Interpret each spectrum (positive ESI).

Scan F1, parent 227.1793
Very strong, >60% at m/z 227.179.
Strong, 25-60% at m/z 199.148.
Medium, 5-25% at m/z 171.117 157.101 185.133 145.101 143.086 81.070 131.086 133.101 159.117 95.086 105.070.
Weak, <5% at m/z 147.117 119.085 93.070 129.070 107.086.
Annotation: Ion formula C17H23+; adduct and structure open. Estimated probability 1.00. RT 4.7 min.
Assigned peaks: 81.070 = C6H9+ (C11H14 lost) | 93.070 = C7H9+ (C10H14 lost) | 95.086 = C7H11+ (C10H12 lost) | 105.070 = C8H9+ (C9H14 lost) | 107.086 = C8H11+ (C9H12 lost) | 119.085 = C9H11+ (C8H12 lost) | 129.070 = C10H9+ (C7H14 lost) | 133.101 = C10H13+ (C7H10 lost) | 143.086 = C11H11+ (C6H12 lost) | 147.117 = C11H15+ (C6H8 lost) | 157.101 = C12H13+ (C5H10 lost) | 159.117 = C12H15+ (C5H8 lost) | 171.117 = C13H15+ (C4H8 lost) | 185.133 = C14H17+ (C3H6 lost) | 199.148 = C15H19+ (C2H4 lost) | 227.179 = C17H23+ precursor

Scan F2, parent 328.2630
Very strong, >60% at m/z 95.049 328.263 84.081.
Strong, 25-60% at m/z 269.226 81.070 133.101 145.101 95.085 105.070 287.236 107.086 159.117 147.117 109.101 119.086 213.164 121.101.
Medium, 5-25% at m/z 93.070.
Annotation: Ion formula C22H34NO+; adduct and structure open. Estimated probability 0.91. RT 4.9 min.
Assigned peaks: 81.070 = C6H9+ | 84.081 = C5H10N+ | 93.070 = C7H9+ | 95.049 = C6H7O+ | 95.085 = C7H11+ | 105.070 = C8H9+ | 107.086 = C8H11+ | 109.101 = C8H13+ | 119.086 = C9H11+ | 121.101 = C9H13+ | 133.101 = C10H13+ (C12H21NO lost) | 147.117 = C11H15+ (C11H19NO lost) | 159.117 = C12H15+ (C10H19NO lost) | 213.164 = C16H21+ (C6H13NO lost) | 269.226 = C20H29+ (C2H5NO lost) | 287.236 = C20H31O+ (C2H3N lost) | 328.263 = C22H34NO+ precursor

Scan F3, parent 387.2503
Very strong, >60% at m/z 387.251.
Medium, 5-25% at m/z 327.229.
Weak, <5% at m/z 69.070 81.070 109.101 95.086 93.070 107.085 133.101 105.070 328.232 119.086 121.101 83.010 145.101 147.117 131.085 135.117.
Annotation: Ion C22H36NaO4+, likely [M+Na]+ of C22H36O4; structure open. Estimated probability 0.99. RT 4.8 min.
Assigned peaks: 69.070 = C5H9+ | 81.070 = C6H9+ | 83.010 = C2H4NaO2+ | 93.070 = C7H9+ | 95.086 = C7H11+ | 105.070 = C8H9+ | 107.085 = C8H11+ | 109.101 = C8H13+ | 119.086 = C9H11+ | 121.101 = C9H13+ | 133.101 = C10H13+ | 135.117 = C10H15+ | 147.117 = C11H15+ | 327.229 = C20H32NaO2+ (C2H4O2 lost) | 387.251 = C22H36NaO4+ precursor

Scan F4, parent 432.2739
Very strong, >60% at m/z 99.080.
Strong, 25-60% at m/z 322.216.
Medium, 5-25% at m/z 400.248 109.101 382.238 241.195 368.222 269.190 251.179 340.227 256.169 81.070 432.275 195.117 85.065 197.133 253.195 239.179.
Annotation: Ion formula C25H38NO5+; adduct and structure open. Estimated probability 0.98. RT 4.6 min.
Assigned peaks: 81.070 = C6H9+ | 85.065 = C5H9O+ | 99.080 = C6H11O+ | 109.101 = C8H13+ | 195.117 = C15H15+ | 197.133 = C15H17+ | 239.179 = C18H23+ (C7H15NO5 lost) | 241.195 = C18H25+ (C7H13NO5 lost) | 251.179 = C19H23+ (C6H15NO5 lost) | 253.195 = C19H25+ (C6H13NO5 lost) | 256.169 = C17H22NO+ (C8H16O4 lost) | 269.190 = C19H25O+ (C6H13NO4 lost) | 322.216 = C22H28NO+ (C3H10O4 lost) | 340.227 = C22H30NO2+ (C3H8O3 lost) | 368.222 = C23H30NO3+ (C2H8O2 lost) | 382.238 = C24H32NO3+ (CH6O2 lost) | 400.248 = C24H34NO4+ (CH4O lost) | 432.275 = C25H38NO5+ precursor

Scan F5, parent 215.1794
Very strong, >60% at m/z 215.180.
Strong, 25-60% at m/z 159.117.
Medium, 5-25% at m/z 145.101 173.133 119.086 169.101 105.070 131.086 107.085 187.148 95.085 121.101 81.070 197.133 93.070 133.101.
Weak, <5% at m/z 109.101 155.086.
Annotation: Ion formula C16H23+; adduct and structure open. Estimated probability 1.00. RT 4.9 min.
Assigned peaks: 81.070 = C6H9+ (C10H14 lost) | 93.070 = C7H9+ (C9H14 lost) | 95.085 = C7H11+ (C9H12 lost) | 105.070 = C8H9+ (C8H14 lost) | 107.085 = C8H11+ (C8H12 lost) | 109.101 = C8H13+ (C8H10 lost) | 119.086 = C9H11+ (C7H12 lost) | 121.101 = C9H13+ (C7H10 lost) | 133.101 = C10H13+ (C6H10 lost) | 159.117 = C12H15+ (C4H8 lost) | 173.133 = C13H17+ (C3H6 lost) | 187.148 = C14H19+ (C2H4 lost) | 215.180 = C16H23+ precursor

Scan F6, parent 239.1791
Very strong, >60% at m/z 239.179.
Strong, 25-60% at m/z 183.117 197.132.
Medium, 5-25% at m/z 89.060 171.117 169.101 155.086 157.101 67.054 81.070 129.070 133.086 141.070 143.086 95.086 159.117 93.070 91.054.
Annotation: Ion formula C18H23+; adduct and structure open. Estimated probability 1.00. RT 4.6 min.
Assigned peaks: 67.054 = C5H7+ (C13H16 lost) | 81.070 = C6H9+ (C12H14 lost) | 91.054 = C7H7+ (C11H16 lost) | 93.070 = C7H9+ (C11H14 lost) | 95.086 = C7H11+ (C11H12 lost) | 129.070 = C10H9+ (C8H14 lost) | 141.070 = C11H9+ (C7H14 lost) | 143.086 = C11H11+ (C7H12 lost) | 155.086 = C12H11+ (C6H12 lost) | 157.101 = C12H13+ (C6H10 lost) | 159.117 = C12H15+ (C6H8 lost) | 169.101 = C13H13+ (C5H10 lost) | 171.117 = C13H15+ (C5H8 lost) | 183.117 = C14H15+ (C4H8 lost) | 197.132 = C15H17+ (C3H6 lost) | 239.179 = C18H23+ precursor

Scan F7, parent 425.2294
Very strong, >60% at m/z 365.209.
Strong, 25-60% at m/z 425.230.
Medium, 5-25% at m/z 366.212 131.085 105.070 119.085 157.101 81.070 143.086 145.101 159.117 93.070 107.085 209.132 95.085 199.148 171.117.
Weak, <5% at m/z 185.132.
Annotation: Ion C24H34NaO5+, likely [M+Na]+ of C24H34O5; structure open. Estimated probability 0.99. RT 4.7 min.
Assigned peaks: 81.070 = C6H9+ | 93.070 = C7H9+ | 95.085 = C7H11+ | 105.070 = C8H9+ | 107.085 = C8H11+ | 119.085 = C9H11+ | 143.086 = C11H11+ | 157.101 = C12H13+ | 159.117 = C12H15+ | 171.117 = C13H15+ | 185.132 = C14H17+ | 199.148 = C15H19+ | 209.132 = C16H17+ | 365.209 = C22H30NaO3+ (C2H4O2 lost) | 425.230 = C24H34NaO5+ precursor

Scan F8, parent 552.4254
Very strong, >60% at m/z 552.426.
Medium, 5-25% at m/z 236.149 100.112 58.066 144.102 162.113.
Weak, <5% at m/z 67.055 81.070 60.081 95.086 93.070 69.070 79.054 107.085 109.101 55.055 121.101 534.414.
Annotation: [M+H]+ of LDGTS 22:3, C32H57NO6 (rule-based lipid annotation). The chain is known only by its carbons and double bonds. RT 4.9 min.
Assigned peaks: 55.055 = C4H7+ | 58.066 = C3H8N+ | 67.055 = C5H7+ | 69.070 = C5H9+ | 79.054 = C6H7+ | 81.070 = C6H9+ | 93.070 = C7H9+ | 95.086 = C7H11+ | 100.112 = C6H14N+ | 107.085 = C8H11+ | 109.101 = C8H13+ | 121.101 = C9H13+ | 144.102 = C7H14NO2+ | 162.113 = C7H16NO3+ | 236.149 = C10H22NO5+ | 534.414 = C32H56NO5+ (H2O lost) | 552.426 = C32H58NO6+ precursor

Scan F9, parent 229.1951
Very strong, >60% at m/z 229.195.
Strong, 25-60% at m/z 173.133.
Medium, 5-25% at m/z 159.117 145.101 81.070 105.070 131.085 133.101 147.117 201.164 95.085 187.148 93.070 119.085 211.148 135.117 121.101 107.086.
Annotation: Ion formula C17H25+; adduct and structure open. Estimated probability 1.00. RT 4.9 min.
Assigned peaks: 81.070 = C6H9+ (C11H16 lost) | 93.070 = C7H9+ (C10H16 lost) | 95.085 = C7H11+ (C10H14 lost) | 105.070 = C8H9+ (C9H16 lost) | 107.086 = C8H11+ (C9H14 lost) | 119.085 = C9H11+ (C8H14 lost) | 121.101 = C9H13+ (C8H12 lost) | 133.101 = C10H13+ (C7H12 lost) | 135.117 = C10H15+ (C7H10 lost) | 147.117 = C11H15+ (C6H10 lost) | 159.117 = C12H15+ (C5H10 lost) | 173.133 = C13H17+ (C4H8 lost) | 187.148 = C14H19+ (C3H6 lost) | 201.164 = C15H21+ (C2H4 lost) | 229.195 = C17H25+ precursor

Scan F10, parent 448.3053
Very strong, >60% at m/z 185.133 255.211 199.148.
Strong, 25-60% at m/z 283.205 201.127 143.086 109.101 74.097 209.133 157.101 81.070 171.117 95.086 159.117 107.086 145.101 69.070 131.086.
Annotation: Ion formula C26H42NO5+; adduct and structure open. Likely class: Prenol lipids. Estimated probability 1.00. RT 4.7 min.
Assigned peaks: 69.070 = C5H9+ | 81.070 = C6H9+ | 95.086 = C7H11+ | 107.086 = C8H11+ | 109.101 = C8H13+ | 143.086 = C11H11+ | 157.101 = C12H13+ | 159.117 = C12H15+ | 171.117 = C13H15+ | 185.133 = C14H17+ | 199.148 = C15H19+ | 201.127 = C14H17O+ | 209.133 = C16H17+ | 255.211 = C19H27+ (C7H15NO5 lost) | 283.205 = C20H27O+ (C6H15NO4 lost)

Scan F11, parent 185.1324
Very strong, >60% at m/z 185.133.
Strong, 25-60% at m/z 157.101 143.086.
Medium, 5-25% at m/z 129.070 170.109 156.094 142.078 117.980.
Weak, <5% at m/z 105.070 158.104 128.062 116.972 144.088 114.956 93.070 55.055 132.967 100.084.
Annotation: Ion formula C14H17+; adduct and structure open. Estimated probability 1.00. Co-elutes with F10, which gives this ion as a fragment: possibly formed in the source. RT 4.7 min.
Assigned peaks: 105.070 = C8H9+ (C6H8 lost) | 129.070 = C10H9+ (C4H8 lost) | 142.078 = C11H10+• | 143.086 = C11H11+ (C3H6 lost) | 156.094 = C12H12+• | 157.101 = C12H13+ (C2H4 lost) | 170.109 = C13H14+• | 185.133 = C14H17+ precursor

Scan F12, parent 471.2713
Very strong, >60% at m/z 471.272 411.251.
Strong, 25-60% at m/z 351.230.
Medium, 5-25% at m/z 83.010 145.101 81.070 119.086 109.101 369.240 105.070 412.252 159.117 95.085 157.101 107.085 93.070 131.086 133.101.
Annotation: Ion C26H40NaO6+, likely [M+Na]+ of C26H40O6; structure open. Estimated probability 0.95. RT 5.0 min.
Assigned peaks: 81.070 = C6H9+ | 83.010 = C2H4NaO2+ | 93.070 = C7H9+ | 95.085 = C7H11+ | 105.070 = C8H9+ | 107.085 = C8H11+ | 109.101 = C8H13+ | 119.086 = C9H11+ | 133.101 = C10H13+ | 157.101 = C12H13+ | 159.117 = C12H15+ | 351.230 = C22H32NaO2+ (C4H8O4 lost) | 369.240 = C22H34NaO3+ (C4H6O3 lost) | 411.251 = C24H36NaO4+ (C2H4O2 lost) | 471.272 = C26H40NaO6+ precursor

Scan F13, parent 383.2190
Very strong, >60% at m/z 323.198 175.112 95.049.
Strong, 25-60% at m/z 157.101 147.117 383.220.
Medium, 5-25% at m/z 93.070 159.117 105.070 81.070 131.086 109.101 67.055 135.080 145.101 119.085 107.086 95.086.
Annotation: Ion C22H32NaO4+, likely [M+Na]+ of C22H32O4; structure open. Likely class: Prenol lipids. Estimated probability 0.93. RT 5.0 min.
Assigned peaks: 67.055 = C5H7+ | 81.070 = C6H9+ | 93.070 = C7H9+ | 95.049 = C6H7O+ | 95.086 = C7H11+ | 105.070 = C8H9+ | 107.086 = C8H11+ | 109.101 = C8H13+ | 119.085 = C9H11+ | 135.080 = C9H11O+ | 147.117 = C11H15+ | 157.101 = C12H13+ | 159.117 = C12H15+ | 175.112 = C12H15O+ | 323.198 = C20H28NaO2+ (C2H4O2 lost) | 383.220 = C22H32NaO4+ precursor

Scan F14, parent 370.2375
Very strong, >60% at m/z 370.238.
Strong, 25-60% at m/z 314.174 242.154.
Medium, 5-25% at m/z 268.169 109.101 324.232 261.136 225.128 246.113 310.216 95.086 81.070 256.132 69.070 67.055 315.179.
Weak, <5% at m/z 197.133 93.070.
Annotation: Best ion formula, uncertain: C23H32NO3+. Estimated probability 0.77. RT 4.7 min.
Assigned peaks: 67.055 = C5H7+ | 69.070 = C5H9+ | 81.070 = C6H9+ | 93.070 = C7H9+ | 95.086 = C7H11+ | 109.101 = C8H13+ | 197.133 = C15H17+ (C8H15NO3 lost) | 225.128 = C16H17O+ (C7H15NO2 lost) | 242.154 = C16H20NO+ (C7H12O2 lost) | 246.113 = C14H16NO3+ (C9H16 lost) | 256.132 = C16H18NO2+ (C7H14O lost) | 261.136 = C15H19NO3+• | 268.169 = C18H22NO+ (C5H10O2 lost) | 310.216 = C21H28NO+ (C2H4O2 lost) | 314.174 = C19H24NO3+ (C4H8 lost) | 324.232 = C22H30NO+ (CH2O2 lost) | 370.238 = C23H32NO3+ precursor

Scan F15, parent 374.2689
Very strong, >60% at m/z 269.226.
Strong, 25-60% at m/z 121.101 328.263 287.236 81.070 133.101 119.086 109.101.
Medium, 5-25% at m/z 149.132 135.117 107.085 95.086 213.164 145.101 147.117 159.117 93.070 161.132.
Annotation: Ion formula C23H36NO3+; adduct and structure open. Estimated probability 1.00. RT 4.7 min.
Assigned peaks: 81.070 = C6H9+ | 93.070 = C7H9+ | 95.086 = C7H11+ | 107.085 = C8H11+ | 109.101 = C8H13+ | 119.086 = C9H11+ | 121.101 = C9H13+ | 133.101 = C10H13+ | 135.117 = C10H15+ | 147.117 = C11H15+ | 149.132 = C11H17+ | 159.117 = C12H15+ | 161.132 = C12H17+ | 213.164 = C16H21+ (C7H15NO3 lost) | 269.226 = C20H29+ (C3H7NO3 lost) | 287.236 = C20H31O+ (C3H5NO2 lost) | 328.263 = C22H34NO+ (CH2O2 lost)

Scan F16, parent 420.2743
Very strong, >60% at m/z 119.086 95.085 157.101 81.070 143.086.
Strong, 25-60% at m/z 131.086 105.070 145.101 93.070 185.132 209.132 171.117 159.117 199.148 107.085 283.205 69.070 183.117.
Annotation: Ion C24H38NO5+, likely [M+NH4]+ of C24H34O5; structure open. Likely class: Prenol lipids. Estimated probability 0.98. RT 4.7 min.
Assigned peaks: 69.070 = C5H9+ | 81.070 = C6H9+ | 93.070 = C7H9+ | 95.085 = C7H11+ | 105.070 = C8H9+ | 107.085 = C8H11+ | 119.086 = C9H11+ | 143.086 = C11H11+ | 157.101 = C12H13+ | 159.117 = C12H15+ | 171.117 = C13H15+ | 183.117 = C14H15+ | 185.132 = C14H17+ | 199.148 = C15H19+ | 209.132 = C16H17+ | 283.205 = C20H27O+ (C4H11NO4 lost)

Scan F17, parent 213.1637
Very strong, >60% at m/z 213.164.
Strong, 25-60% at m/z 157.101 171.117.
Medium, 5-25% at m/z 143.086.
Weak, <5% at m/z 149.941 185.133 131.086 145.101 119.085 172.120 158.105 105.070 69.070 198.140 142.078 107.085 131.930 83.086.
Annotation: Ion formula C16H21+; adduct and structure open. Estimated probability 1.00. RT 4.7 min.
Assigned peaks: 69.070 = C5H9+ (C11H12 lost) | 105.070 = C8H9+ (C8H12 lost) | 107.085 = C8H11+ (C8H10 lost) | 119.085 = C9H11+ (C7H10 lost) | 143.086 = C11H11+ (C5H10 lost) | 157.101 = C12H13+ (C4H8 lost) | 171.117 = C13H15+ (C3H6 lost) | 185.133 = C14H17+ (C2H4 lost) | 213.164 = C16H21+ precursor
Ranked candidates for C16H22O [M+H-H2O]+: 1,4a-dimethyl-2,3,4,9,10,10a-hexahydrophenanthren-1-ol, CC1(O)CCCC2(C)c3ccccc3CCC12: 13% | 1,1,4a-trimethyl-3,4,9,9a-tetrahydro-2H-fluoren-9-ol, CC1(C)CCCC2(C)c3ccccc3C(O)C12: 7% | 2,4a-dimethyl-1,3,4,9,10,10a-hexahydrophenanthren-2-ol, CC1(O)CCC2(C)c3ccccc3CCC2C1: 5% | not listed: 75%

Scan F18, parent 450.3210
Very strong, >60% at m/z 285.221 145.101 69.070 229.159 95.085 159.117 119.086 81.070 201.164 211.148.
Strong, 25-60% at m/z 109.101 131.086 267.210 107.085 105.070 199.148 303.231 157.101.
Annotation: Ion C26H44NO5+, likely [M+NH4]+ of C26H40O5; structure open. Estimated probability 0.99. RT 4.8 min.
Assigned peaks: 69.070 = C5H9+ | 81.070 = C6H9+ | 95.085 = C7H11+ | 105.070 = C8H9+ | 107.085 = C8H11+ | 109.101 = C8H13+ | 119.086 = C9H11+ | 157.101 = C12H13+ | 159.117 = C12H15+ | 199.148 = C15H19+ | 201.164 = C15H21+ | 211.148 = C16H19+ | 229.159 = C16H21O+ | 285.221 = C20H29O+ (C6H15NO4 lost) | 303.231 = C20H31O2+ (C6H13NO3 lost)

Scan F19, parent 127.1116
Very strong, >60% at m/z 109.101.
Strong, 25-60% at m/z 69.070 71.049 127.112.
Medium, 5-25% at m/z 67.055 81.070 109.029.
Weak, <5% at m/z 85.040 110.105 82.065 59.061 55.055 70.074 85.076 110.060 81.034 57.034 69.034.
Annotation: Ion formula C8H15O+; adduct and structure open. Estimated probability 1.00. RT 4.7 min.
Assigned peaks: 67.055 = C5H7+ (C3H8O lost) | 69.070 = C5H9+ (C3H6O lost) | 71.049 = C4H7O+ (C4H8 lost) | 81.070 = C6H9+ (C2H6O lost) | 109.101 = C8H13+ (H2O lost) | 127.112 = C8H15O+ precursor

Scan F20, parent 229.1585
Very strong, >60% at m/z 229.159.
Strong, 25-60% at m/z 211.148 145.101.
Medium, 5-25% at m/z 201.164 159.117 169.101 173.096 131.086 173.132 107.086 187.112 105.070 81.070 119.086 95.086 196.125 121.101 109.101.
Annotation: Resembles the [M+H-H2O]+ spectrum of 8a-methyl-3,5-dimethylidene-dodecahydronaphtho[2,3-b]furan-2-one (C=C1C(=O)OC2CC3(C)CCCC(=C)C3CC12, m/z 215.1430); the precursor differs by +CH2. Ion formula C16H21O+. Suggests one more CH2 (methylated form or homolog). The scaffold is a hypothesis. Co-elutes with F18, which gives this ion as a fragment: possibly formed in the source. RT 4.8 min.
Assigned peaks: 81.070 = C6H9+ (C10H12O lost) | 95.086 = C7H11+ (C9H10O lost) | 105.070 = C8H9+ (C8H12O lost) | 107.086 = C8H11+ (C8H10O lost) | 109.101 = C8H13+ (C8H8O lost) | 119.086 = C9H11+ (C7H10O lost) | 121.101 = C9H13+ (C7H8O lost) | 159.117 = C12H15+ (C4H6O lost) | 169.101 = C13H13+ (C3H8O lost) | 173.096 = C12H13O+ (C4H8 lost) | 173.132 = C13H17+ (C3H4O lost) | 187.112 = C13H15O+ (C3H6 lost) | 196.125 = C15H16+• | 201.164 = C15H21+ (CO lost) | 211.148 = C16H19+ (H2O lost) | 229.159 = C16H21O+ precursor

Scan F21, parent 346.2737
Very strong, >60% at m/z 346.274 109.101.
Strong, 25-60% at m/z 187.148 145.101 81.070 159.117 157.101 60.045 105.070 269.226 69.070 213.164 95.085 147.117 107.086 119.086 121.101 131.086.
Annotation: Ion C22H36NO2+, likely [M+H]+ of C22H35NO2; structure open. Estimated probability 0.73. RT 4.7 min.
Assigned peaks: 60.045 = C2H6NO+ | 69.070 = C5H9+ | 81.070 = C6H9+ | 95.085 = C7H11+ | 105.070 = C8H9+ | 107.086 = C8H11+ | 109.101 = C8H13+ | 119.086 = C9H11+ | 121.101 = C9H13+ | 147.117 = C11H15+ (C11H21NO2 lost) | 157.101 = C12H13+ (C10H23NO2 lost) | 159.117 = C12H15+ (C10H21NO2 lost) | 187.148 = C14H19+ (C8H17NO2 lost) | 213.164 = C16H21+ (C6H15NO2 lost) | 269.226 = C20H29+ (C2H7NO2 lost) | 346.274 = C22H36NO2+ precursor
Ranked candidates for C22H35NO2 [M+H]+: Himbacine, CC1OC(=O)C2CC3CCCCC3C(C=CC3CCCC(C)N3C)C12: 19% | C=C(C1C2CCCCC2CC2C(=O)OC(C)C21)C1CCCC(C)N1C: 6% | not listed: 75%

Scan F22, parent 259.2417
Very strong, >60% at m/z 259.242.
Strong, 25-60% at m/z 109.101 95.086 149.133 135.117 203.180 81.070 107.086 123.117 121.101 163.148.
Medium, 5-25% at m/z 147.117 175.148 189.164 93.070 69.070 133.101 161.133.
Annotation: Ion formula C19H31+; adduct and structure open. Estimated probability 1.00. RT 4.9 min.
Assigned peaks: 69.070 = C5H9+ (C14H22 lost) | 81.070 = C6H9+ (C13H22 lost) | 93.070 = C7H9+ (C12H22 lost) | 95.086 = C7H11+ (C12H20 lost) | 107.086 = C8H11+ (C11H20 lost) | 109.101 = C8H13+ (C11H18 lost) | 121.101 = C9H13+ (C10H18 lost) | 123.117 = C9H15+ (C10H16 lost) | 133.101 = C10H13+ (C9H18 lost) | 135.117 = C10H15+ (C9H16 lost) | 147.117 = C11H15+ (C8H16 lost) | 149.133 = C11H17+ (C8H14 lost) | 161.133 = C12H17+ (C7H14 lost) | 163.148 = C12H19+ (C7H12 lost) | 175.148 = C13H19+ (C6H12 lost) | 189.164 = C14H21+ (C5H10 lost) | 203.180 = C15H23+ (C4H8 lost) | 259.242 = C19H31+ precursor

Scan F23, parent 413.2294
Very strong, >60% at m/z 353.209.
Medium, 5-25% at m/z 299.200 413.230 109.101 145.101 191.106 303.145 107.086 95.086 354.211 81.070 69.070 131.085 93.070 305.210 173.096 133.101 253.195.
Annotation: Ion C23H34NaO5+, likely [M+Na]+ of C23H34O5; structure open. Estimated probability 0.99. RT 5.0 min.
Assigned peaks: 69.070 = C5H9+ | 81.070 = C6H9+ | 93.070 = C7H9+ | 95.086 = C7H11+ | 107.086 = C8H11+ | 109.101 = C8H13+ | 133.101 = C10H13+ | 173.096 = C12H13O+ | 191.106 = C12H15O2+ | 253.195 = C19H25+ (C4H9NaO5 lost) | 299.200 = C20H27O2+ (C3H7NaO3 lost) | 353.209 = C21H30NaO3+ (C2H4O2 lost) | 413.230 = C23H34NaO5+ precursor
Ranked candidates for C23H34O5 [M+Na]+: C=CC(=C)CCC1(C)C(C)CCC23C(=CC(O)CC12)C(OC)OC3OC(C)=O: 16% | COC12CC3C(CC(OC(C)=O)C4C(C)(C)CCCC34C)C(C)C1=CC(=O)O2: 11% | COC1OC(=O)C2=C1C(C(C)CCC=C(C)C)C(OC(C)=O)CC(C)C1CC21 (in silico): 3% | not listed: 70%

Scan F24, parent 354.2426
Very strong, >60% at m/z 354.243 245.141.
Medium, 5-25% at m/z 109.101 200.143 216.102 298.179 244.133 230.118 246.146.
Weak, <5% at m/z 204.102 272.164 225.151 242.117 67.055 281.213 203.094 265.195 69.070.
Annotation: Best ion formula, uncertain: C23H32NO2+. Estimated probability 0.66. RT 4.6 min.
Assigned peaks: 67.055 = C5H7+ | 109.101 = C8H13+ | 200.143 = C14H18N+ (C9H14O2 lost) | 204.102 = C12H14NO2+ (C11H18 lost) | 216.102 = C13H14NO2+ (C10H18 lost) | 230.118 = C14H16NO2+ (C9H16 lost) | 242.117 = C15H16NO2+ (C8H16 lost) | 244.133 = C15H18NO2+ (C8H14 lost) | 245.141 = C15H19NO2+• | 272.164 = C17H22NO2+ (C6H10 lost) | 298.179 = C19H24NO2+ (C4H8 lost) | 354.243 = C23H32NO2+ precursor

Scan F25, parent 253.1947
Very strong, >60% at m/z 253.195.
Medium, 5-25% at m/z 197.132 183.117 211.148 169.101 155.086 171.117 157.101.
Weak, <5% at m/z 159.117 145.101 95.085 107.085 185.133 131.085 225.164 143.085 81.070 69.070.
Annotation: Ion formula C19H25+; adduct and structure open. Estimated probability 1.00. RT 4.9 min.
Assigned peaks: 69.070 = C5H9+ (C14H16 lost) | 81.070 = C6H9+ (C13H16 lost) | 95.085 = C7H11+ (C12H14 lost) | 107.085 = C8H11+ (C11H14 lost) | 143.085 = C11H11+ (C8H14 lost) | 155.086 = C12H11+ (C7H14 lost) | 157.101 = C12H13+ (C7H12 lost) | 159.117 = C12H15+ (C7H10 lost) | 169.101 = C13H13+ (C6H12 lost) | 171.117 = C13H15+ (C6H10 lost) | 183.117 = C14H15+ (C5H10 lost) | 185.133 = C14H17+ (C5H8 lost) | 197.132 = C15H17+ (C4H8 lost) | 211.148 = C16H19+ (C3H6 lost) | 225.164 = C17H21+ (C2H4 lost) | 253.195 = C19H25+ precursor

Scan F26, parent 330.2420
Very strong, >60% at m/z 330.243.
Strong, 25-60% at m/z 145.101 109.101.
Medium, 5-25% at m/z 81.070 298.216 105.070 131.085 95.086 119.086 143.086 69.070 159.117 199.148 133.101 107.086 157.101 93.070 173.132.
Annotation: Ion formula C21H32NO2+; adduct and structure open. Estimated probability 0.96. RT 4.6 min.
Assigned peaks: 69.070 = C5H9+ | 81.070 = C6H9+ | 93.070 = C7H9+ | 95.086 = C7H11+ | 105.070 = C8H9+ | 107.086 = C8H11+ | 109.101 = C8H13+ | 119.086 = C9H11+ | 133.101 = C10H13+ (C11H19NO2 lost) | 143.086 = C11H11+ (C10H21NO2 lost) | 157.101 = C12H13+ (C9H19NO2 lost) | 159.117 = C12H15+ (C9H17NO2 lost) | 173.132 = C13H17+ (C8H15NO2 lost) | 199.148 = C15H19+ (C6H13NO2 lost) | 298.216 = C20H28NO+ (CH4O lost) | 330.243 = C21H32NO2+ precursor

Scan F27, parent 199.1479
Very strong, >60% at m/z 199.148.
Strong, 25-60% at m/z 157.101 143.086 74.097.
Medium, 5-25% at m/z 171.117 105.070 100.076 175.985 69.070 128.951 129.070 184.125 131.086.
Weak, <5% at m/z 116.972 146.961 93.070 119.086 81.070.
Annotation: Ion formula C15H19+; adduct and structure open. Estimated probability 1.00. RT 5.0 min.
Assigned peaks: 69.070 = C5H9+ (C10H10 lost) | 81.070 = C6H9+ (C9H10 lost) | 93.070 = C7H9+ (C8H10 lost) | 105.070 = C8H9+ (C7H10 lost) | 119.086 = C9H11+ (C6H8 lost) | 129.070 = C10H9+ (C5H10 lost) | 143.086 = C11H11+ (C4H8 lost) | 157.101 = C12H13+ (C3H6 lost) | 171.117 = C13H15+ (C2H4 lost) | 184.125 = C14H16+• | 199.148 = C15H19+ precursor

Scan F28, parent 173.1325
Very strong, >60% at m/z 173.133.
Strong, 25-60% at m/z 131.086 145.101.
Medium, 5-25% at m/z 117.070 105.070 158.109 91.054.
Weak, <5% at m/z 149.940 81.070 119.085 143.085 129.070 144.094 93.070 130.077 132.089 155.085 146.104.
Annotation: Ion formula C13H17+; adduct and structure open. Estimated probability 1.00. RT 4.8 min.
Assigned peaks: 81.070 = C6H9+ (C7H8 lost) | 91.054 = C7H7+ (C6H10 lost) | 93.070 = C7H9+ (C6H8 lost) | 105.070 = C8H9+ (C5H8 lost) | 117.070 = C9H9+ (C4H8 lost) | 119.085 = C9H11+ (C4H6 lost) | 129.070 = C10H9+ (C3H8 lost) | 143.085 = C11H11+ (C2H6 lost) | 158.109 = C12H14+• | 173.133 = C13H17+ precursor

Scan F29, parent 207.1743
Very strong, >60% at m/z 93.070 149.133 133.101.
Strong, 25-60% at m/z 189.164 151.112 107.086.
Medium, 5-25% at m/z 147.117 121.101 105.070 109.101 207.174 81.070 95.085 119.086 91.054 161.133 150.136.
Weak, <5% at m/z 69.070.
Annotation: Ion formula C14H23O+; adduct and structure open. Estimated probability 1.00. RT 4.7 min.
Assigned peaks: 69.070 = C5H9+ (C9H14O lost) | 81.070 = C6H9+ (C8H14O lost) | 91.054 = C7H7+ (C7H16O lost) | 93.070 = C7H9+ (C7H14O lost) | 95.085 = C7H11+ (C7H12O lost) | 105.070 = C8H9+ (C6H14O lost) | 107.086 = C8H11+ (C6H12O lost) | 109.101 = C8H13+ (C6H10O lost) | 119.086 = C9H11+ (C5H12O lost) | 121.101 = C9H13+ (C5H10O lost) | 133.101 = C10H13+ (C4H10O lost) | 147.117 = C11H15+ (C3H8O lost) | 149.133 = C11H17+ (C3H6O lost) | 151.112 = C10H15O+ (C4H8 lost) | 161.133 = C12H17+ (C2H6O lost) | 189.164 = C14H21+ (H2O lost) | 207.174 = C14H23O+ precursor
Ranked candidates for C14H22O [M+H]+: alpha-Irone, CC(=O)C=CC1C(C)=CCC(C)C1(C)C: 10% | not listed: 90%

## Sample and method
Source given for the study: environmental samples
MS platform: Q Exactive
Preparation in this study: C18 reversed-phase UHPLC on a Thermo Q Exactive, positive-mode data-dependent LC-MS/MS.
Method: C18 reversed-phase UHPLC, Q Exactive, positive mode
Data set: EMP 500 Metabolomics
